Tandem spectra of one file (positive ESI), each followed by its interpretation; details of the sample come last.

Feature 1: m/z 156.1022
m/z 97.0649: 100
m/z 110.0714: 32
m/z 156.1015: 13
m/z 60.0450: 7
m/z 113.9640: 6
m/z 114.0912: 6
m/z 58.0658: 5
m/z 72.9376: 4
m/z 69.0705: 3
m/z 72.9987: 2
The ion is C8H14NO2+. Eluted at 614 s.
Annotated peaks: m/z 156.1015 C8H14NO2+ precursor | m/z 114.0912 C6H12NO+ loss of C2H2O | m/z 97.0649 C6H9O+ loss of C2H5NO | m/z 60.0450 C2H6NO+ loss of C6H8O | m/z 58.0658 C3H8N+ loss of C5H6O2

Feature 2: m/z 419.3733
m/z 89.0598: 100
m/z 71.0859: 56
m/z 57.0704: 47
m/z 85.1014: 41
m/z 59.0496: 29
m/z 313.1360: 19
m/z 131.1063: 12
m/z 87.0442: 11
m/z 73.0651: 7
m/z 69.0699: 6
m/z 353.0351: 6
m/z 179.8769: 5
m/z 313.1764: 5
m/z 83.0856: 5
Likely formula C24H50O5 ([M+H]+, ion C24H51O5+). Likely class: Organooxygen compounds. Eluted at 421 s.
Chance of each structure for C24H50O5 [M+H]+: 2-[2-[2-(2-hexadecoxyethoxy)ethoxy]ethoxy]ethanol, CCCCCCCCCCCCCCCCOCCOCCOCCOCCO 0.49 | something else 0.51
Annotated peaks: m/z 131.1063 C7H15O2+ | m/z 87.0442 C4H7O2+ | m/z 85.1014 C6H13+ | m/z 83.0856 C6H11+ | m/z 73.0651 C4H9O+ | m/z 71.0859 C5H11+ | m/z 69.0699 C5H9+ | m/z 59.0496 C3H7O+ | m/z 57.0704 C4H9+

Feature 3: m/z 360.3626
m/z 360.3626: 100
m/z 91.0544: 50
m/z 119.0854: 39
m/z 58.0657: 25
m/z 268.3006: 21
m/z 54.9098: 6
The ion is C25H46N+. Likely class: Benzene and substituted derivatives. Eluted at 415 s.
Annotated peaks: m/z 360.3626 C25H46N+ precursor | m/z 268.3006 C18H38N+ loss of C7H8 | m/z 119.0854 C9H11+ | m/z 91.0544 C7H7+ | m/z 58.0657 C3H8N+

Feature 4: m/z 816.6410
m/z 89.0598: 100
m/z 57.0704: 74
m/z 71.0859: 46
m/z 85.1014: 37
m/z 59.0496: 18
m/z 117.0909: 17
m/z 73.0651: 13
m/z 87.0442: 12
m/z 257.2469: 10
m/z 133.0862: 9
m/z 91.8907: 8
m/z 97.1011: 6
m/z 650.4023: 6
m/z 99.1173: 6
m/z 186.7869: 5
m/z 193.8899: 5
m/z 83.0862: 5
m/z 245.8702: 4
Likely formula C42H86O13 ([M+NH4]+, ion C42H90NO13+). Likely class: Organooxygen compounds. Eluted at 416 s.
Chance of each structure for C42H86O13 [M+NH4]+: CCCCCCCCCCCCCCCCCCOCCOCCOCCOCCOCCOCCOCCOCCOCCOCCOCCOCCO 0.49 | something else 0.51
Annotated peaks: m/z 257.2469 C16H33O2+ | m/z 133.0862 C6H13O3+ | m/z 117.0909 C6H13O2+ | m/z 99.1173 C7H15+ | m/z 97.1011 C7H13+ | m/z 89.0598 C4H9O2+ | m/z 87.0442 C4H7O2+ | m/z 85.1014 C6H13+ | m/z 83.0862 C6H11+ | m/z 73.0651 C4H9O+ | m/z 71.0859 C5H11+ | m/z 59.0496 C3H7O+ | m/z 57.0704 C4H9+

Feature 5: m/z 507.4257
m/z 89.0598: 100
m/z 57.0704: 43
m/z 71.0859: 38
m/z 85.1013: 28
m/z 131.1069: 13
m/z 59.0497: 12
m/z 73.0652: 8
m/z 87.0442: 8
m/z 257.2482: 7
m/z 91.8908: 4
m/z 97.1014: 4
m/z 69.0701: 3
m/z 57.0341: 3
Best ion formula, uncertain: C28H59O7+. Likely class: Organooxygen compounds. Eluted at 412 s.
Annotated peaks: m/z 257.2482 C16H33O2+ | m/z 131.1069 C7H15O2+ | m/z 97.1014 C7H13+ | m/z 87.0442 C4H7O2+ | m/z 85.1013 C6H13+ | m/z 73.0652 C4H9O+ | m/z 71.0859 C5H11+ | m/z 59.0497 C3H7O+ | m/z 57.0704 C4H9+

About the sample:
Organism: Homo sapiens
Mass spectrometer: Q Exactive
Material: skin swab
Data set: Pharm vs Control Skin study
Accession: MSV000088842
